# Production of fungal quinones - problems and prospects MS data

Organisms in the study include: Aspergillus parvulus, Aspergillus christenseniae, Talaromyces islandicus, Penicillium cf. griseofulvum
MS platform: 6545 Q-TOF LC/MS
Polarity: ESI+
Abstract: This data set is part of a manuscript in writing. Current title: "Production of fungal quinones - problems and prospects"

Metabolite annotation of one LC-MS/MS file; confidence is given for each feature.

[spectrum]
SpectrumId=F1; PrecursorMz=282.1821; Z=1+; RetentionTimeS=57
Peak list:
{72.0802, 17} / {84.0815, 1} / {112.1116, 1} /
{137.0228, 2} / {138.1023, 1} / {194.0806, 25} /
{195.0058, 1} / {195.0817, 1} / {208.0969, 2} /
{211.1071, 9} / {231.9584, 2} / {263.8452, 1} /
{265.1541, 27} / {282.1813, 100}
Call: Likely formula C14H23N3O3 ([M+H]+, ion C14H24N3O3+). Class: Benzene and substituted derivatives.
Annotated peaks: 72.0802 C4H10N+; 112.1116 C7H14N+; 137.0228 C7H5O3+; 194.0806 C10H12NO3+ (C4H12N2 lost); 208.0969 C11H14NO3+ (C3H10N2 lost); 211.1071 C10H15N2O3+ (C4H9N lost); 265.1541 C14H21N2O3+ (NH3 lost); 282.1813 C14H24N3O3+ precursor

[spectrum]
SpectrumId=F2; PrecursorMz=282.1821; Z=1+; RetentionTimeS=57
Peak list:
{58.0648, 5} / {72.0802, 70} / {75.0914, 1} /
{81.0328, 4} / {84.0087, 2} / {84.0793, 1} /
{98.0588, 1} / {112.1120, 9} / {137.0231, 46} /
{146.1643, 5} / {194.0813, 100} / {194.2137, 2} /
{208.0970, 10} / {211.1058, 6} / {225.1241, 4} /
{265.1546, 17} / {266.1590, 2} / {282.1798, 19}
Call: Likely formula C14H23N3O3 ([M+H]+, ion C14H24N3O3+). Class: Benzene and substituted derivatives.
Annotated peaks: 58.0648 C3H8N+; 72.0802 C4H10N+; 81.0328 C5H5O+; 112.1120 C7H14N+; 137.0231 C7H5O3+; 146.1643 C7H20N3+; 194.0813 C10H12NO3+ (C4H12N2 lost); 208.0970 C11H14NO3+ (C3H10N2 lost); 211.1058 C10H15N2O3+ (C4H9N lost); 265.1546 C14H21N2O3+ (NH3 lost); 282.1798 C14H24N3O3+ precursor

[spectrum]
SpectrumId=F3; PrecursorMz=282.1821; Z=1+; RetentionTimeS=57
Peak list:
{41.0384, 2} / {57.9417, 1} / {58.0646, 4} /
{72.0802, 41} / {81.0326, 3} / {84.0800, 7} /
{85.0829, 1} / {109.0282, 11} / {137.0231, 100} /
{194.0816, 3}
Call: Likely formula C14H23N3O3 ([M+H]+, ion C14H24N3O3+). Class: Benzene and substituted derivatives.
Annotated peaks: 72.0802 C4H10N+; 84.0800 C5H10N+; 109.0282 C6H5O2+; 137.0231 C7H5O3+
Possible structures for C14H23N3O3 [M+H]+ (probability): N-[3-(4-aminobutylamino)propyl]-2,3-dihydroxybenzamide, NCCCCNCCCNC(=O)c1cccc(O)c1O: 9%; N-[3-(4-aminobutylamino)propyl]-3,4-dihydroxybenzamide, NCCCCNCCCNC(=O)c1ccc(O)c(O)c1: 9%; NCCCCNCCCNC(=O)c1cc(O)ccc1O (in silico): 6%; NCCCNCCCCNC(=O)c1cc(O)ccc1O (in silico): 3%; not listed: 73%

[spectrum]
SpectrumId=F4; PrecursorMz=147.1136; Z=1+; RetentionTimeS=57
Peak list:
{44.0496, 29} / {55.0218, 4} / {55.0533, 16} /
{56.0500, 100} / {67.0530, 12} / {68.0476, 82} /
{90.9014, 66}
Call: Composition C6H15N2O2+; not identified further.
Annotated peaks: 44.0496 C2H6N+; 55.0533 C4H7+ (C2H8N2O2 lost); 56.0500 C3H6N+ (C3H9NO2 lost); 67.0530 C5H7+ (CH8N2O2 lost)

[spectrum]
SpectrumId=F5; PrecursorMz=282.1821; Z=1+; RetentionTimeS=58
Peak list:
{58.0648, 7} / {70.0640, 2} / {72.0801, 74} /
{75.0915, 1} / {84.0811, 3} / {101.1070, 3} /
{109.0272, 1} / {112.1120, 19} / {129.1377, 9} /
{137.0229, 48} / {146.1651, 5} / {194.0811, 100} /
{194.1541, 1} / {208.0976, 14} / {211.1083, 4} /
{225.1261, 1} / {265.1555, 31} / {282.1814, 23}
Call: Likely formula C14H23N3O3 ([M+H]+, ion C14H24N3O3+). Class: Benzene and substituted derivatives.
Annotated peaks: 58.0648 C3H8N+; 72.0801 C4H10N+; 112.1120 C7H14N+; 129.1377 C7H17N2+; 137.0229 C7H5O3+; 146.1651 C7H20N3+; 194.0811 C10H12NO3+ (C4H12N2 lost); 282.1814 C14H24N3O3+ precursor

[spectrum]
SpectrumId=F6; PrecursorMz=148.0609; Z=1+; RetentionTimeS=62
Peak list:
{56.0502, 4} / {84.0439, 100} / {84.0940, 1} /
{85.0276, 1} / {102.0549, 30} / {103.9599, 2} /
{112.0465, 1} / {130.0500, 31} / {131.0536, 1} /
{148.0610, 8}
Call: [M+H]+ of glutamic acid (C5H9NO4); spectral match. OC(=O)CCC(N)C(=O)O Isomers are not excluded. Class: Organic acids and derivatives / Carboxylic acids and derivatives.
Annotated peaks: 56.0502 C3H6N+ (C2H4O4 lost); 84.0439 C4H6NO+ (CH2O2 + H2O lost); 85.0276 C4H5O2+ (CH5NO2 lost); 102.0549 C4H8NO2+ (CH2O2 lost); 130.0500 C5H8NO3+ (H2O lost); 148.0610 C5H10NO4+ precursor

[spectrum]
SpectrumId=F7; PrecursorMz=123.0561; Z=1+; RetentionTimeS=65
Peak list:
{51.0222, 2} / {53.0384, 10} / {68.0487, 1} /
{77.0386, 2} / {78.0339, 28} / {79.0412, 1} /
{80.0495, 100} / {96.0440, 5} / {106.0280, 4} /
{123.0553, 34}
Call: Nicotinamide, C6H6N2O, [M+H]+, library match (level 2). SMILES N=C(O)c1cccnc1. (Organoheterocyclic compounds / Pyridines and derivatives).
Annotated peaks: 53.0384 C4H5+ (C2H2N2O lost); 78.0339 C5H4N+ (CH3NO lost); 80.0495 C5H6N+ (HNCO lost); 96.0440 C5H6NO+ (HCN lost); 106.0280 C6H4NO+ (NH3 lost); 123.0553 C6H7N2O+ precursor

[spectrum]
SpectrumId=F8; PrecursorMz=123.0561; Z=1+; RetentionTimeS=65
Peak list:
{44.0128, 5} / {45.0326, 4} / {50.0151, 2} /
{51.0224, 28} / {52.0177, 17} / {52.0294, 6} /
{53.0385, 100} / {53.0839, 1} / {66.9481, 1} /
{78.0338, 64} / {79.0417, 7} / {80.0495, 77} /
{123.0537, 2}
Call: Level 2: Nicotinamide | C6H6N2O | [M+H]+ | N=C(O)c1cccnc1. (Organoheterocyclic compounds / Pyridines and derivatives).
Annotated peaks: 51.0224 C4H3+ (C2H4N2O lost); 52.0177 C3H2N+ (C3H5NO lost); 53.0385 C4H5+ (C2H2N2O lost); 78.0338 C5H4N+ (CH3NO lost); 80.0495 C5H6N+ (HNCO lost); 123.0537 C6H7N2O+ precursor

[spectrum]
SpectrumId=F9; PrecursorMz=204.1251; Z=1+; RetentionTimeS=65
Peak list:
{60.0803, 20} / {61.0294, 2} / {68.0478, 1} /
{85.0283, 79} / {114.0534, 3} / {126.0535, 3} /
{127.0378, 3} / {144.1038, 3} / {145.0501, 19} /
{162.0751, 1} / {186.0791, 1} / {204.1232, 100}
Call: Composition C9H18NO4+; not identified further. Class: Carboxylic acids and derivatives.
Annotated peaks: 60.0803 C3H10N+; 85.0283 C4H5O2+; 127.0378 C6H7O3+ (C3H11NO lost); 204.1232 C9H18NO4+ precursor

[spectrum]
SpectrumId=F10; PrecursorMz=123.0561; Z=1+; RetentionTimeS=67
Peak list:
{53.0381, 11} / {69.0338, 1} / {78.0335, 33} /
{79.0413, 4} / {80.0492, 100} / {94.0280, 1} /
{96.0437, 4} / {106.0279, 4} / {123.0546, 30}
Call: [M+H]+ of Nicotinamide (C6H6N2O); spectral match. N=C(O)c1cccnc1. Class: Organoheterocyclic compounds / Pyridines and derivatives.
Annotated peaks: 53.0381 C4H5+ (C2H2N2O lost); 78.0335 C5H4N+ (CH3NO lost); 80.0492 C5H6N+ (HNCO lost); 96.0437 C5H6NO+ (HCN lost); 106.0279 C6H4NO+ (NH3 lost); 123.0546 C6H7N2O+ precursor

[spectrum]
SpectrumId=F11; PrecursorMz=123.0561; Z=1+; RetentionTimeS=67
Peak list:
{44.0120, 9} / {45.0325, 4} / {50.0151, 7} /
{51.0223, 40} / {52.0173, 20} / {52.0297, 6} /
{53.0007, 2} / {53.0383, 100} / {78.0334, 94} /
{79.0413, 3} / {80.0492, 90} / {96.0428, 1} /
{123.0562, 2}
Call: Putatively Nicotinamide (C6H6N2O, [M+H]+): N=C(O)c1cccnc1. Compound class: Pyridines and derivatives.
Annotated peaks: 51.0223 C4H3+ (C2H4N2O lost); 52.0173 C3H2N+ (C3H5NO lost); 53.0383 C4H5+ (C2H2N2O lost); 78.0334 C5H4N+ (CH3NO lost); 80.0492 C5H6N+ (HNCO lost); 123.0562 C6H7N2O+ precursor

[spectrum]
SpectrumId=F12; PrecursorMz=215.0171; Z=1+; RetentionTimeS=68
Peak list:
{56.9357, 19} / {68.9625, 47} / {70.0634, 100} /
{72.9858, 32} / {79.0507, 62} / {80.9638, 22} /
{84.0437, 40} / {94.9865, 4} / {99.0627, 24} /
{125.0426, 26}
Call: No confident match or formula.

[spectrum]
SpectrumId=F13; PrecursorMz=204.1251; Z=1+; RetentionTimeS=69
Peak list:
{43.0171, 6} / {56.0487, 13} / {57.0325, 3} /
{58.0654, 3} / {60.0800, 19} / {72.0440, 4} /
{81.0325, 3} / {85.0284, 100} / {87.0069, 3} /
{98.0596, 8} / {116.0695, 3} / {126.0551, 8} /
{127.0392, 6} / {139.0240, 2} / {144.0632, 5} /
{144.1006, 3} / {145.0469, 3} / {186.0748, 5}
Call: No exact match. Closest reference: CAR 4:0 ([M]+ 232.1543), shifted by -28.0313 (-C2H4). That gives C9H18NO4+. Treat the relationship as a lead only.
Annotated peaks: 43.0171 C2H3O+; 56.0487 C3H6N+; 57.0325 C3H5O+; 58.0654 C3H8N+; 60.0800 C3H10N+; 85.0284 C4H5O2+; 116.0695 C5H10NO2+ (C4H8O2 lost); 144.1006 C7H14NO2+ (C2H4O2 lost)

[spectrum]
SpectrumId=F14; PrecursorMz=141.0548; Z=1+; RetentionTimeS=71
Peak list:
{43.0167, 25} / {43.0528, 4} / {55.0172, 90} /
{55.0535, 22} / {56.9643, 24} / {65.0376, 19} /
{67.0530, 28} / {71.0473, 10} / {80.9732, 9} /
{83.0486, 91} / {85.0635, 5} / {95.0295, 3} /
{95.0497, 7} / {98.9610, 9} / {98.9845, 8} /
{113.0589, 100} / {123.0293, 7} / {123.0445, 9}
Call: Composition C7H9O3+; not identified further.
Annotated peaks: 43.0167 C2H3O+ (C5H6O2 lost); 55.0172 C3H3O+ (C4H6O2 lost); 55.0535 C4H7+ (C3H2O3 lost); 65.0376 C5H5+ (C2H4O3 lost); 67.0530 C5H7+ (C2H2O3 lost); 83.0486 C5H7O+ (C2H2O2 lost); 85.0635 C5H9O+ (C2O2 lost); 95.0497 C6H7O+ (CH2O2 lost); 113.0589 C6H9O2+ (CO lost); 123.0445 C7H7O2+ (H2O lost)

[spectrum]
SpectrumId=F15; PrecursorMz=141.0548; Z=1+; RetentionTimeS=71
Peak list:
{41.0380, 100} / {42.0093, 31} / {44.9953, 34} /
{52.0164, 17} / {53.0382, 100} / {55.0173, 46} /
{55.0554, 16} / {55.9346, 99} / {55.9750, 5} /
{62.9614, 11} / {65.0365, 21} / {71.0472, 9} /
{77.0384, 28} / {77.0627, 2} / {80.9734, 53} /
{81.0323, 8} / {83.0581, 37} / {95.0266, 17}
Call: Composition C7H9O3+; not identified further.
Annotated peaks: 41.0380 C3H5+; 53.0382 C4H5+ (C3H4O3 lost); 55.0173 C3H3O+ (C4H6O2 lost); 77.0384 C6H5+ (CH2O2 + H2O lost); 81.0323 C5H5O+ (C2H4O2 lost)

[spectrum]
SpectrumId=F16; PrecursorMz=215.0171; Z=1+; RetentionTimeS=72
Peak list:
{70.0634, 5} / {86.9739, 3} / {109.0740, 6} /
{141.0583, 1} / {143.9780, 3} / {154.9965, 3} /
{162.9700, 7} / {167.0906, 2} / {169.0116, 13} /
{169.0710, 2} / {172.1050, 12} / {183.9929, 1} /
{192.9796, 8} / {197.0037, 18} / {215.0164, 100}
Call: Not annotated.

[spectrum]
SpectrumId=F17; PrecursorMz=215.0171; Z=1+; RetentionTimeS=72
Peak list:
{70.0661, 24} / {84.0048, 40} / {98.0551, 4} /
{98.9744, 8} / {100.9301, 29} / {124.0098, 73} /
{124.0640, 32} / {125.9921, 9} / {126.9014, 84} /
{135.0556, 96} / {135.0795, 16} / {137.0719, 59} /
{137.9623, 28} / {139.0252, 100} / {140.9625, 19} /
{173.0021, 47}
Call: No annotation.

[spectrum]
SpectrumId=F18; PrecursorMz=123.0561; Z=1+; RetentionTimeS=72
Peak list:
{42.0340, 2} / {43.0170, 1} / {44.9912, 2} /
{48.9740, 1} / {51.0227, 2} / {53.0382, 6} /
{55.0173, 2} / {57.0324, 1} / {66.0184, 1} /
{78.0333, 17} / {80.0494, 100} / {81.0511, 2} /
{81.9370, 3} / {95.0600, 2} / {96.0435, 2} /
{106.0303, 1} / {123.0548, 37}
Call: Level 2: Nicotinamide | C6H6N2O | [M+H]+ | N=C(O)c1cccnc1. Belongs to Pyridines and derivatives.
Annotated peaks: 53.0382 C4H5+ (C2H2N2O lost); 78.0333 C5H4N+ (CH3NO lost); 80.0494 C5H6N+ (HNCO lost); 96.0435 C5H6NO+ (HCN lost); 123.0548 C6H7N2O+ precursor

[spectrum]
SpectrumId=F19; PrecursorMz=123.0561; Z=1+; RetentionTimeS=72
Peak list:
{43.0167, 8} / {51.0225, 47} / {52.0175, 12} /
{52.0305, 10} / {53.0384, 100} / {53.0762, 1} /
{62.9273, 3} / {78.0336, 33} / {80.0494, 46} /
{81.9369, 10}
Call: Formula C6H6N2O, ion [M+H]+. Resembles Nicotinamide (N=C(O)c1cccnc1) but not peak for peak; possibly an isomer. Class: Pyridines and derivatives.
Annotated peaks: 51.0225 C4H3+ (C2H4N2O lost); 52.0175 C3H2N+ (C3H5NO lost); 53.0384 C4H5+ (C2H2N2O lost); 78.0336 C5H4N+ (CH3NO lost); 80.0494 C5H6N+ (HNCO lost)

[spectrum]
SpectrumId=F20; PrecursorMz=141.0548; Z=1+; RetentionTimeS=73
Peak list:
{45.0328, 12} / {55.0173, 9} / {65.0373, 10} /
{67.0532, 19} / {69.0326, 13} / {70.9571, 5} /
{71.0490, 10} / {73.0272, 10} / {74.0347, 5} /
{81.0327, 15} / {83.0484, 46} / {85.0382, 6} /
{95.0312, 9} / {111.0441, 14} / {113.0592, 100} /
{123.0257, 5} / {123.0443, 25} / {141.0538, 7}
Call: Composition C7H9O3+; not identified further.
Annotated peaks: 45.0328 C2H5O+ (C5H4O2 lost); 55.0173 C3H3O+ (C4H6O2 lost); 65.0373 C5H5+ (C2H4O3 lost); 67.0532 C5H7+ (C2H2O3 lost); 69.0326 C4H5O+ (C3H4O2 lost); 71.0490 C4H7O+ (C3H2O2 lost); 73.0272 C3H5O2+ (C4H4O lost); 81.0327 C5H5O+ (C2H4O2 lost); 83.0484 C5H7O+ (C2H2O2 lost); 111.0441 C6H7O2+ (CH2O lost); 113.0592 C6H9O2+ (CO lost); 123.0443 C7H7O2+ (H2O lost); 141.0538 C7H9O3+ precursor

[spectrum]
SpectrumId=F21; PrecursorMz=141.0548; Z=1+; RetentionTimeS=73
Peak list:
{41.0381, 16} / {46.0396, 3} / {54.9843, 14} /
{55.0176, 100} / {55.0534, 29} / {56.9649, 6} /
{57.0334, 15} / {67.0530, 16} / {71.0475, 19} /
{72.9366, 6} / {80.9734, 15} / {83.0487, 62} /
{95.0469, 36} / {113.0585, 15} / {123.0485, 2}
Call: Composition C7H9O3+; not identified further.
Annotated peaks: 41.0381 C3H5+; 55.0176 C3H3O+ (C4H6O2 lost); 55.0534 C4H7+ (C3H2O3 lost); 57.0334 C3H5O+ (C4H4O2 lost); 67.0530 C5H7+ (C2H2O3 lost); 83.0487 C5H7O+ (C2H2O2 lost); 113.0585 C6H9O2+ (CO lost)

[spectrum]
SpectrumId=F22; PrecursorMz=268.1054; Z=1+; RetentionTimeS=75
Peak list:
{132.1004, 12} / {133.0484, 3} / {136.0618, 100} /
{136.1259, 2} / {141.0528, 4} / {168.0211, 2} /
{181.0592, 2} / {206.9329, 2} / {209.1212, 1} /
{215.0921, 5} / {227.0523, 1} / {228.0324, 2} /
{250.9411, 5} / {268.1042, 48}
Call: Best ion formula, uncertain: C10H14N5O4+.
Annotated peaks: 136.0618 C5H6N5+; 268.1042 C10H14N5O4+ precursor
Possible structures for C10H13N5O4 [M+H]+ (probability): 2-(6-aminopurin-9-yl)-5-methoxyoxolane-3,4-diol, COC1OC(n2cnc3c(N)ncnc32)C(O)C1O: 9%; Adenosine, Nc1ncnc2c1ncn2C1OC(CO)C(O)C1O: 5%; 2-(hydroxymethyl)-5-(2-imino-1H-purin-9-yl)oxolane-3,4-diol, N=c1nc2c(c[nH]1)ncn2C1OC(CO)C(O)C1O: 3%; not listed: 83%

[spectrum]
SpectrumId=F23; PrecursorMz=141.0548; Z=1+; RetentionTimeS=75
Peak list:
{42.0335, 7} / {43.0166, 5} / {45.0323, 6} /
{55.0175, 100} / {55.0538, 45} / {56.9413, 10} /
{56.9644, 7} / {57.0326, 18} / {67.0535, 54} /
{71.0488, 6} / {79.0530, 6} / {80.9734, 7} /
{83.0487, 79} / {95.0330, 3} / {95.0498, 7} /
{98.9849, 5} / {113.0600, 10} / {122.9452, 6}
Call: Composition C7H9O3+; not identified further.
Annotated peaks: 43.0166 C2H3O+ (C5H6O2 lost); 45.0323 C2H5O+ (C5H4O2 lost); 55.0175 C3H3O+ (C4H6O2 lost); 55.0538 C4H7+ (C3H2O3 lost); 57.0326 C3H5O+ (C4H4O2 lost); 67.0535 C5H7+ (C2H2O3 lost); 71.0488 C4H7O+ (C3H2O2 lost); 79.0530 C6H7+ (CH2O3 lost); 83.0487 C5H7O+ (C2H2O2 lost); 95.0498 C6H7O+ (CH2O2 lost); 113.0600 C6H9O2+ (CO lost)

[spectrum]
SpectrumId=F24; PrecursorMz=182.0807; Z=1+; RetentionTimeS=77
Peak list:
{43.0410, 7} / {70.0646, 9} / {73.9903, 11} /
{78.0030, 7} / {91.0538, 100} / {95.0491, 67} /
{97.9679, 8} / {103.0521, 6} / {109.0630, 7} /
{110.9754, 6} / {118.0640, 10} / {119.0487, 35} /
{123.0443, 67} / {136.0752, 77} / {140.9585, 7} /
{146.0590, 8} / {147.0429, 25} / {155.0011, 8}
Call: Tentative: Tyrosine (C9H11NO3, [M+H]+), NC(Cc1ccc(O)cc1)C(=O)O, or a close isomer. Class: Organic acids and derivatives > Carboxylic acids and derivatives.
Annotated peaks: 91.0538 C7H7+ (C2H5NO3 lost); 95.0491 C6H7O+ (C3H5NO2 lost); 118.0640 C8H8N+ (CH2O2 + H2O lost); 119.0487 C8H7O+ (CH5NO2 lost); 123.0443 C7H7O2+ (C2H5NO lost); 136.0752 C8H10NO+ (CH2O2 lost); 147.0429 C9H7O2+ (H2O + NH3 lost)

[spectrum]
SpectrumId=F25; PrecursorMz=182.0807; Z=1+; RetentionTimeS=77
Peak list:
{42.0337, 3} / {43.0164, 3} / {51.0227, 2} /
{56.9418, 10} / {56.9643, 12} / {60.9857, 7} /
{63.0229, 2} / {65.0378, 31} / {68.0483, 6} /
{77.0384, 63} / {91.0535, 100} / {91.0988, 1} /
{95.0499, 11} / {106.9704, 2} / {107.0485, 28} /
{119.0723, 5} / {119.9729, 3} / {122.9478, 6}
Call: Composition C9H12NO3+; not identified further.
Annotated peaks: 65.0378 C5H5+; 68.0483 C4H6N+; 77.0384 C6H5+; 91.0535 C7H7+ (C2H5NO3 lost); 95.0499 C6H7O+ (C3H5NO2 lost); 107.0485 C7H7O+ (C2H5NO2 lost)

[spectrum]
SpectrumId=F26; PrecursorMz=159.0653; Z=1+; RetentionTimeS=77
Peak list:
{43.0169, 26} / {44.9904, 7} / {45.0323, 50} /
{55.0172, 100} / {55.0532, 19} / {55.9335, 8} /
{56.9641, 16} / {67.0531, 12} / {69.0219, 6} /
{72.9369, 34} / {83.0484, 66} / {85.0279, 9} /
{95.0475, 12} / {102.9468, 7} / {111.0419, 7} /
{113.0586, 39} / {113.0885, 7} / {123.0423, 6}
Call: Likely formula C7H10O4 ([M+H]+, ion C7H11O4+).
Annotated peaks: 43.0169 C2H3O+; 45.0323 C2H5O+; 55.0172 C3H3O+; 55.0532 C4H7+; 67.0531 C5H7+ (C2H4O4 lost); 83.0484 C5H7O+ (C2H4O3 lost); 85.0279 C4H5O2+ (C3H6O2 lost); 113.0586 C6H9O2+ (CH2O2 lost)

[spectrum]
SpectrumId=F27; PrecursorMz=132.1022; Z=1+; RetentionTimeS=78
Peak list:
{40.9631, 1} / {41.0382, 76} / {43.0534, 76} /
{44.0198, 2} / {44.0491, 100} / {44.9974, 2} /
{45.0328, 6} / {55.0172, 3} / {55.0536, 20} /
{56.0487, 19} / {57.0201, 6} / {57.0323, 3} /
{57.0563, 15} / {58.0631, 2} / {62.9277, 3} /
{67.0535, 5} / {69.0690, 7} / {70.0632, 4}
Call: Likely formula C6H13NO2 ([M+H]+, ion C6H14NO2+). Class: Carboxylic acids and derivatives.
Annotated peaks: 41.0382 C3H5+ (C3H9NO2 lost); 43.0534 C3H7+ (C3H7NO2 lost); 44.0491 C2H6N+ (C4H8O2 lost); 45.0328 C2H5O+ (C4H9NO lost); 55.0536 C4H7+ (C2H7NO2 lost); 56.0487 C3H6N+ (C3H8O2 lost); 67.0535 C5H7+ (CH7NO2 lost); 69.0690 C5H9+ (CH5NO2 lost)
Possible structures for C6H13NO2 [M+H]+ (probability): Leucine, CC(C)CC(N)C(=O)O: 40%; Isoleucine, CCC(C)C(N)C(=O)O: 20%; not listed: 40%

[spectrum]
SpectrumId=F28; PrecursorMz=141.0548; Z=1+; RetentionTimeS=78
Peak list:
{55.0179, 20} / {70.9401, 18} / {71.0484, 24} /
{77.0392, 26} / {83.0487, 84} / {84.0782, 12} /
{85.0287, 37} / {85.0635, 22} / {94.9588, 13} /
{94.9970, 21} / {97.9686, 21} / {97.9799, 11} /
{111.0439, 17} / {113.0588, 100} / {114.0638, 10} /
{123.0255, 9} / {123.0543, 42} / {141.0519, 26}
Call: Composition C7H9O3+; not identified further.
Annotated peaks: 55.0179 C3H3O+ (C4H6O2 lost); 71.0484 C4H7O+ (C3H2O2 lost); 77.0392 C6H5+ (CH2O2 + H2O lost); 83.0487 C5H7O+ (C2H2O2 lost); 85.0287 C4H5O2+ (C3H4O lost); 85.0635 C5H9O+ (C2O2 lost); 111.0439 C6H7O2+ (CH2O lost); 113.0588 C6H9O2+ (CO lost)

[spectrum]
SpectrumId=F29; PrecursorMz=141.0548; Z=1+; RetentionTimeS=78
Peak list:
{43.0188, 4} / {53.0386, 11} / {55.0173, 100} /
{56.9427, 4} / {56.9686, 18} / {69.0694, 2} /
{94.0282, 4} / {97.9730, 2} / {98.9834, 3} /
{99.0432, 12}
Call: Composition C7H9O3+; not identified further.
Annotated peaks: 53.0386 C4H5+ (C3H4O3 lost); 55.0173 C3H3O+ (C4H6O2 lost); 99.0432 C5H7O2+ (C2H2O lost)
